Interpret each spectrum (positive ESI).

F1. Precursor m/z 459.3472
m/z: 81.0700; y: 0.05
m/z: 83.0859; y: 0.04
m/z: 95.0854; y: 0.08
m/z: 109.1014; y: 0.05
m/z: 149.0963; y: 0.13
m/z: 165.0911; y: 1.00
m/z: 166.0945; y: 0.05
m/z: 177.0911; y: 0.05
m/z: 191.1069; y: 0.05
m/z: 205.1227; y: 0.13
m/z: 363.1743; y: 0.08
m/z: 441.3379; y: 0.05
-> The ion is C29H47O4+. Class: Prenol lipids. (p = 1.00). Eluted at 7.9 min.
Annotated peaks: 81.0700 C6H9+; 83.0859 C6H11+; 95.0854 C7H11+; 109.1014 C8H13+; 149.0963 C10H13O+; 165.0911 C10H13O2+; 177.0911 C11H13O2+; 191.1069 C12H15O2+; 205.1227 C13H17O2+; 441.3379 C29H45O3+ (loss of H2O)

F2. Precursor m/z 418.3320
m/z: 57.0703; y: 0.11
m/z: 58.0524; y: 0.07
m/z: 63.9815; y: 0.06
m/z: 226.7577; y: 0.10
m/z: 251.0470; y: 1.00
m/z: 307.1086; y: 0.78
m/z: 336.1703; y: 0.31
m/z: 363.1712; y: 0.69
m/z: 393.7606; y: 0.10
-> Unknown. Eluted at 7.9 min.

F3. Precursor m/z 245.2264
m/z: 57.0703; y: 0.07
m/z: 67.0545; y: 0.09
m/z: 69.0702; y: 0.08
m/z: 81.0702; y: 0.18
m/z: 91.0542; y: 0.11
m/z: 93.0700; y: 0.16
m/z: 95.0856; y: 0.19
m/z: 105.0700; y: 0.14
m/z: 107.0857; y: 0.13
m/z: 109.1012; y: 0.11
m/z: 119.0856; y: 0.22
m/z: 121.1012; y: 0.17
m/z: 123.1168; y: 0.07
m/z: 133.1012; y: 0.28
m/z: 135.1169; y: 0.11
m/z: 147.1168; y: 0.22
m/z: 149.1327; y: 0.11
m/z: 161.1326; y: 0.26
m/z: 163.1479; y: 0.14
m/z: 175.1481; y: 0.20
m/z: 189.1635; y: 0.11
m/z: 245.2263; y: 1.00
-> The ion is C18H29+. (p = 1.00). Eluted at 7.9 min.
Annotated peaks: 57.0703 C4H9+; 67.0545 C5H7+; 69.0702 C5H9+; 81.0702 C6H9+; 91.0542 C7H7+; 93.0700 C7H9+; 95.0856 C7H11+; 105.0700 C8H9+; 107.0857 C8H11+; 109.1012 C8H13+; 119.0856 C9H11+; 121.1012 C9H13+; 123.1168 C9H15+; 133.1012 C10H13+; 135.1169 C10H15+; 147.1168 C11H15+ (loss of C7H14); 149.1327 C11H17+ (loss of C7H12); 161.1326 C12H17+ (loss of C6H12); 163.1479 C12H19+ (loss of C6H10); 175.1481 C13H19+ (loss of C5H10); 189.1635 C14H21+ (loss of C4H8); 245.2263 precursor

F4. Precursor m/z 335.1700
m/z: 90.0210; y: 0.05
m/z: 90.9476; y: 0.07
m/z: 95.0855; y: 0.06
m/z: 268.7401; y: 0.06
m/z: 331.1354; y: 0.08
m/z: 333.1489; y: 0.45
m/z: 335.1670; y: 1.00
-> Unknown. Eluted at 7.9 min.

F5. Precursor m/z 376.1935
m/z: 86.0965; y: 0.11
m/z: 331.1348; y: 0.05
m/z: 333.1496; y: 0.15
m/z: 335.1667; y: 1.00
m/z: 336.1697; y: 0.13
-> No confident match or formula. Eluted at 7.9 min.

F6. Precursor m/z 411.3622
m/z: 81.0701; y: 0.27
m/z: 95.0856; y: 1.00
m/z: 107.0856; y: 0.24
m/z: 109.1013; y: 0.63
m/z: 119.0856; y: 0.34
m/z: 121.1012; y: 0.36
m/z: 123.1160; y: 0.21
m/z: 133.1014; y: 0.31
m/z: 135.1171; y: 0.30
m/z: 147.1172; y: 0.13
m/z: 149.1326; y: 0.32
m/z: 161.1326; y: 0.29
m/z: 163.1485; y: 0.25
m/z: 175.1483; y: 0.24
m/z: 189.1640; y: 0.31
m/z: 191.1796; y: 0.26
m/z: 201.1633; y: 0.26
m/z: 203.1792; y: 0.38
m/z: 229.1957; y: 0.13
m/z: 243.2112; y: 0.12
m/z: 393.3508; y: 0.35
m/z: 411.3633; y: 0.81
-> Formula only (level 4): C29H46O, [M+H]+. Eluted at 7.9 min.
Annotated peaks: 81.0701 C6H9+; 95.0856 C7H11+; 107.0856 C8H11+; 109.1013 C8H13+; 119.0856 C9H11+; 121.1012 C9H13+; 123.1160 C9H15+; 133.1014 C10H13+; 135.1171 C10H15+; 147.1172 C11H15+; 149.1326 C11H17+; 161.1326 C12H17+; 163.1485 C12H19+; 175.1483 C13H19+; 189.1640 C14H21+; 191.1796 C14H23+; 201.1633 C15H21+; 203.1792 C15H23+; 229.1957 C17H25+; 243.2112 C18H27+; 393.3508 C29H45+ (loss of H2O); 411.3633 precursor

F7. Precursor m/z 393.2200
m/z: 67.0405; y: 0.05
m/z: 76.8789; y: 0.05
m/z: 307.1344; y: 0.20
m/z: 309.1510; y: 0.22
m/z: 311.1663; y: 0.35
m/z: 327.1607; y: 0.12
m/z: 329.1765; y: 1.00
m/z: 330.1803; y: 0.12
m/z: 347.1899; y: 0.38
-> No confident match or formula. Eluted at 8.2 min.

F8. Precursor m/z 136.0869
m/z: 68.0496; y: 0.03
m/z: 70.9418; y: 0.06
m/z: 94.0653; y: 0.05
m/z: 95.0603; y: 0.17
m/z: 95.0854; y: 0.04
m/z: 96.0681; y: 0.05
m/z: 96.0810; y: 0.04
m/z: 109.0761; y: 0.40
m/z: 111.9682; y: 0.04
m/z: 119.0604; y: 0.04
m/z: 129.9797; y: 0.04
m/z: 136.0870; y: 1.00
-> The ion is C7H10N3+. (p = 1.00). Eluted at 8.2 min.
Annotated peaks: 68.0496 C4H6N+ (loss of C3H4N2); 94.0653 C6H8N+ (loss of CH2N2); 95.0603 C5H7N2+ (loss of C2H3N); 96.0810 C6H10N+ (loss of CN2); 109.0761 C6H9N2+ (loss of HCN); 119.0604 C7H7N2+ (loss of NH3); 136.0870 precursor

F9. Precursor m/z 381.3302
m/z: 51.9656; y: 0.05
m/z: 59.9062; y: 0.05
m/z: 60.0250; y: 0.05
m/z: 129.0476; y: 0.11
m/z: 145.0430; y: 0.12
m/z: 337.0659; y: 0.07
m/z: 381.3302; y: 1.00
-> Unassigned. Eluted at 8.3 min.

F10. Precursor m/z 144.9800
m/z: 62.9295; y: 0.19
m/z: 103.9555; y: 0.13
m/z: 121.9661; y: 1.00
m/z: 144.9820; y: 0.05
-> No annotation. Eluted at 8.3 min.

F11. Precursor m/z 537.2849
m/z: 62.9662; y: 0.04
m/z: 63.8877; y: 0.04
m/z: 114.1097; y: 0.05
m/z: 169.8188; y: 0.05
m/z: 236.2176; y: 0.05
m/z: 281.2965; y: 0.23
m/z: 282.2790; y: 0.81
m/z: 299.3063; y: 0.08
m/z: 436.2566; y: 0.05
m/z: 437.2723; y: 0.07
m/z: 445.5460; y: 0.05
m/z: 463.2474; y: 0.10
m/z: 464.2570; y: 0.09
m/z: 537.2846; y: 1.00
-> Unassigned. Eluted at 8.3 min.

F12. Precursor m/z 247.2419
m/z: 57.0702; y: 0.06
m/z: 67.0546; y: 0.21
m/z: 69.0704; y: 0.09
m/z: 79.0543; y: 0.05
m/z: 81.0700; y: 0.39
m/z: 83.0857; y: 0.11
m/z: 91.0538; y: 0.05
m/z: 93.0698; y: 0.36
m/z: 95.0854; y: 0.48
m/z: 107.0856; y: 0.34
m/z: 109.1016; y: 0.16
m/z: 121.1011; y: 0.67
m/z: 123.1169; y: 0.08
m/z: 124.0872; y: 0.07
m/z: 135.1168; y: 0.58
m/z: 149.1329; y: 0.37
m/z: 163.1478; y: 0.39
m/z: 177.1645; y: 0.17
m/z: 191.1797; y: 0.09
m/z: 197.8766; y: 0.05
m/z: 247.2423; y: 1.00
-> The ion is C18H31+. (p = 1.00). Eluted at 8.3 min.
Annotated peaks: 57.0702 C4H9+; 67.0546 C5H7+; 69.0704 C5H9+; 79.0543 C6H7+; 81.0700 C6H9+; 83.0857 C6H11+; 91.0538 C7H7+; 93.0698 C7H9+; 95.0854 C7H11+; 107.0856 C8H11+; 109.1016 C8H13+; 121.1011 C9H13+; 123.1169 C9H15+; 135.1168 C10H15+; 149.1329 C11H17+ (loss of C7H14); 163.1478 C12H19+ (loss of C6H12); 177.1645 C13H21+ (loss of C5H10); 191.1797 C14H23+ (loss of C4H8); 247.2423 precursor

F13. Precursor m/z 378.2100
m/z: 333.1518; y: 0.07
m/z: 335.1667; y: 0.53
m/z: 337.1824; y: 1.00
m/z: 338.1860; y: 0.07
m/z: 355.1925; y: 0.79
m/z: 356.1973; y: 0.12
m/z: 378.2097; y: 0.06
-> No annotation. Eluted at 8.3 min.

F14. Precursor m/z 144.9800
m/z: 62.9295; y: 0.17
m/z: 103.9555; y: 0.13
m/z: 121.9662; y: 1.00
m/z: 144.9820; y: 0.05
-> Unknown. Eluted at 8.5 min.

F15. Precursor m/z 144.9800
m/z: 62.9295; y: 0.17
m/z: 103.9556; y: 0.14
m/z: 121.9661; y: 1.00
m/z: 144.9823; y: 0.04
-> No annotation. Eluted at 8.6 min.

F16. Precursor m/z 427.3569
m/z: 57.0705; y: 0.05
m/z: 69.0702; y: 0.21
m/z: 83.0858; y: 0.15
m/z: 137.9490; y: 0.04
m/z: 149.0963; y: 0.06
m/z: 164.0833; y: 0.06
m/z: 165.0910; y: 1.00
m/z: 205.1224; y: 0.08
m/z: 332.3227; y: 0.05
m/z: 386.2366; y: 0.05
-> The ion is C29H47O2+. Class: Prenol lipids. (p = 0.99). Eluted at 8.7 min.
Annotated peaks: 57.0705 C4H9+; 69.0702 C5H9+; 83.0858 C6H11+; 149.0963 C10H13O+; 165.0910 C10H13O2+; 205.1224 C13H17O2+

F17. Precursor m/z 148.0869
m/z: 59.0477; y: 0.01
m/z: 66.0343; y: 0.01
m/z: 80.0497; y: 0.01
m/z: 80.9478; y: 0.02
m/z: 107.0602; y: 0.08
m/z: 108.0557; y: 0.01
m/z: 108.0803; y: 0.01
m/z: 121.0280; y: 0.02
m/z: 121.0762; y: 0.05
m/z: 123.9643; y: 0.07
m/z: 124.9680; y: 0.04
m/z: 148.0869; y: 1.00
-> The ion is C8H10N3+. (p = 1.00). Eluted at 8.8 min.
Annotated peaks: 66.0343 C4H4N+ (loss of C4H6N2); 80.0497 C5H6N+ (loss of C3H4N2); 107.0602 C6H7N2+ (loss of C2H3N); 108.0557 C5H6N3+ (loss of C3H4); 108.0803 C7H10N+ (loss of CN2); 121.0762 C7H9N2+ (loss of HCN); 148.0869 precursor

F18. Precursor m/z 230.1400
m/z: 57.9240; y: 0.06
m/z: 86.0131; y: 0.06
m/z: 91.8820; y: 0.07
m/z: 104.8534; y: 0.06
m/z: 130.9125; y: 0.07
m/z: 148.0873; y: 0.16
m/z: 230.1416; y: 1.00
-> Unknown. Eluted at 8.9 min.

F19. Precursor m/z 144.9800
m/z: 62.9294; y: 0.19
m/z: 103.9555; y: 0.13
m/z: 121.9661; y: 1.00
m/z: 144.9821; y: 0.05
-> Unknown. Eluted at 9.0 min.

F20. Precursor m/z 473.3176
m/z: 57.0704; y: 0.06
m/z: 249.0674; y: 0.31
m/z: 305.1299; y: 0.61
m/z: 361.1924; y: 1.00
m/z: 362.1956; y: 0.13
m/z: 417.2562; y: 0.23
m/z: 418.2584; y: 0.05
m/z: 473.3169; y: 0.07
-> Likely formula C29H45O3P ([M+H]+, ion C29H46O3P+). Class: Benzene and substituted derivatives. (p = 0.93). Eluted at 9.0 min.
Annotated peaks: 57.0704 C4H9+; 249.0674 C13H14O3P+; 305.1299 C17H22O3P+; 361.1924 C21H30O3P+; 417.2562 C25H38O3P+ (loss of C4H8); 473.3169 precursor
Structure candidates for C29H45O3P [M+H]+, most likely first: CC(C)(C)c1ccc(OP(C)(=O)Oc2ccc(C(C)(C)C)cc2C(C)(C)C)c(C(C)(C)C)c1 0.25; bis(2,4-ditert-butylphenyl) methyl phosphite, COP(Oc1ccc(C(C)(C)C)cc1C(C)(C)C)Oc1ccc(C(C)(C)C)cc1C(C)(C)C 0.14; Cc1cc(C(C)(C)C)c(OP(O)Oc2ccc(C(C)(C)C)cc2C(C)(C)C)c(C(C)(C)C)c1 0.11; none of these 0.50

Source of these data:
Sample origin: Rattus
MS platform: Q Exactive
Preparation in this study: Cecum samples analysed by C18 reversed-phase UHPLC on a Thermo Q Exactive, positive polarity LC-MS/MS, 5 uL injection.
Material: cecum
Method: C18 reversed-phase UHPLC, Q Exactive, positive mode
Study: SEED - Rat Cecum
Accession: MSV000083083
